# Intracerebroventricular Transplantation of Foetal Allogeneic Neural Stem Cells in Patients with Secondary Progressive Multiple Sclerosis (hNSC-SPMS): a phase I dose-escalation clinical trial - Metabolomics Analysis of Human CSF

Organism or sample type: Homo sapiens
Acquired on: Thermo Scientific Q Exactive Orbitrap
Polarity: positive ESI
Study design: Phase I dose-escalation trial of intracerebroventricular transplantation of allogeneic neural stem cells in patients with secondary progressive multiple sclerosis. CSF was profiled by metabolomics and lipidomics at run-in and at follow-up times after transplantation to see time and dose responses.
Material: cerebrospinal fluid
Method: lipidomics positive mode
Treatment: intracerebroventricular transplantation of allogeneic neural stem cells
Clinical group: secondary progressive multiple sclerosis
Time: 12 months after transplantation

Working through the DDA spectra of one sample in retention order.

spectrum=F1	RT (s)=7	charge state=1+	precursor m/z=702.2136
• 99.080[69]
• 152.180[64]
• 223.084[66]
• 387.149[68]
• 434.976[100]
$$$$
Level 4: C30H34F3N3O13 | [M+H]+.
Peaks: 223.084 = C11H13NO4+• | 387.149 = C15H25F2O9+ | 434.976 = C13H5F2N2O13+

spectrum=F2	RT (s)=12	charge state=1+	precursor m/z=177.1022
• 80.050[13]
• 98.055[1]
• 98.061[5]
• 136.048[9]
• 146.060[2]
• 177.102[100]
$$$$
Best structure, with high confidence: cotinine, CN1C(=O)CCC1c1cccnc1 (C10H12N2O, [M+H]+). Class: Pyridines and derivatives.
Chance of each structure for C10H12N2O [M+H]+: cotinine, CN1C(=O)CCC1c1cccnc1 0.94 | not listed 0.06
Peaks: 80.050 = C5H6N+ | 98.061 = C5H8NO+ | 146.060 = C9H8NO+ | 177.102 = precursor

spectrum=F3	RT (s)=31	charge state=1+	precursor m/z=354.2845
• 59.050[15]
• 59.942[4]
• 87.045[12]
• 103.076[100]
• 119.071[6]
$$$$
Ion C17H40NO6+, likely [M+NH4]+ of C17H36O6; structure open. Class: Organooxygen compounds.
Chance of each structure for C17H36O6 [M+NH4]+: CCCCOCCOCCOCOCCOCCOCCCC 0.42 | not listed 0.58
Peaks: 59.050 = C3H7O+ | 87.045 = C4H7O2+ | 103.076 = C5H11O2+ | 119.071 = C5H11O3+

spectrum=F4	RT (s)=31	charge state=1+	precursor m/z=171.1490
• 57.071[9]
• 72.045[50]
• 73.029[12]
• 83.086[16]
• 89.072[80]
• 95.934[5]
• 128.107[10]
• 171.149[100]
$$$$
Ion C9H19N2O+, likely [M+H]+ of C9H18N2O; structure open.
Chance of each structure for C9H18N2O [M+H]+: 3-Cyclohexyl-1,1-dimethylurea, CN(C)C(=O)NC1CCCCC1 0.36 | not listed 0.64
Peaks: 57.071 = C4H9+ | 72.045 = C3H6NO+ | 83.086 = C6H11+ | 89.072 = C3H9N2O+ | 128.107 = C7H14NO+ | 171.149 = precursor

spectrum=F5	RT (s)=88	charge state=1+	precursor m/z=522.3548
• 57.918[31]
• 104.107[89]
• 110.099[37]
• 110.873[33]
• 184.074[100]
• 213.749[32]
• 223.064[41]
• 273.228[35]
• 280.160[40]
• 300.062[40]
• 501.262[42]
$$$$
Lipid: LPC 18:1 (C26H52NO7P, [M+H]+).
Peaks: 104.107 = C5H14NO+ | 184.074 = C5H15NO4P+

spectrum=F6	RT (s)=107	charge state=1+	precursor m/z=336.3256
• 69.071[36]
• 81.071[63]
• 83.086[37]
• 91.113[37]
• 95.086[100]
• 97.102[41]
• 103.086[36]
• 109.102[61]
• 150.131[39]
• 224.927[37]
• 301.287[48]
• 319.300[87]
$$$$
Composition C22H42NO+; not identified further.
Peaks: 69.071 = C5H9+ | 81.071 = C6H9+ | 83.086 = C6H11+ | 95.086 = C7H11+ | 97.102 = C7H13+ | 109.102 = C8H13+ | 319.300 = C22H39O+

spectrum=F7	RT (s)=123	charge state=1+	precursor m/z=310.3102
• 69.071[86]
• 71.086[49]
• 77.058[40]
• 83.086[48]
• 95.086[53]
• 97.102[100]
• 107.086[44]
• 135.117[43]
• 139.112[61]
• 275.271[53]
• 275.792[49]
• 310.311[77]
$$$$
Composition C20H40NO+; not identified further. Class: Fatty Acyls.
Peaks: 69.071 = C5H9+ | 71.086 = C5H11+ | 83.086 = C6H11+ | 95.086 = C7H11+ | 97.102 = C7H13+ | 107.086 = C8H11+ | 135.117 = C10H15+ | 139.112 = C9H15O+ | 310.311 = precursor

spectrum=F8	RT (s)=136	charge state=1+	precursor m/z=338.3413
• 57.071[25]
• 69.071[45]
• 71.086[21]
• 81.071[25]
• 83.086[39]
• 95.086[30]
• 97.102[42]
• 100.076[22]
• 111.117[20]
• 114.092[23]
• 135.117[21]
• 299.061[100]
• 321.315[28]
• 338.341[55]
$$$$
Level 4: C22H43NO | [M+H]+.
Peaks: 57.071 = C4H9+ | 69.071 = C5H9+ | 71.086 = C5H11+ | 81.071 = C6H9+ | 83.086 = C6H11+ | 95.086 = C7H11+ | 97.102 = C7H13+ | 100.076 = C5H10NO+ | 111.117 = C8H15+ | 114.092 = C6H12NO+ | 135.117 = C10H15+ | 321.315 = C22H41O+ | 338.341 = precursor

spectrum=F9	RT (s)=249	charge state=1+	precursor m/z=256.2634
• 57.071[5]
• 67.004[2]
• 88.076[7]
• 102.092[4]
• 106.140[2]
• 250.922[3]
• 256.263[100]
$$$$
Composition C16H34NO+; not identified further.
Chance of each structure for C16H33NO [M+H]+: 4-Dodecylmorpholine, CCCCCCCCCCCCN1CCOCC1 0.28 | Palmitamide, CCCCCCCCCCCCCCCC(N)=O 0.13 | not listed 0.59
Peaks: 57.071 = C4H9+ | 88.076 = C4H10NO+ | 102.092 = C5H12NO+ | 256.263 = precursor
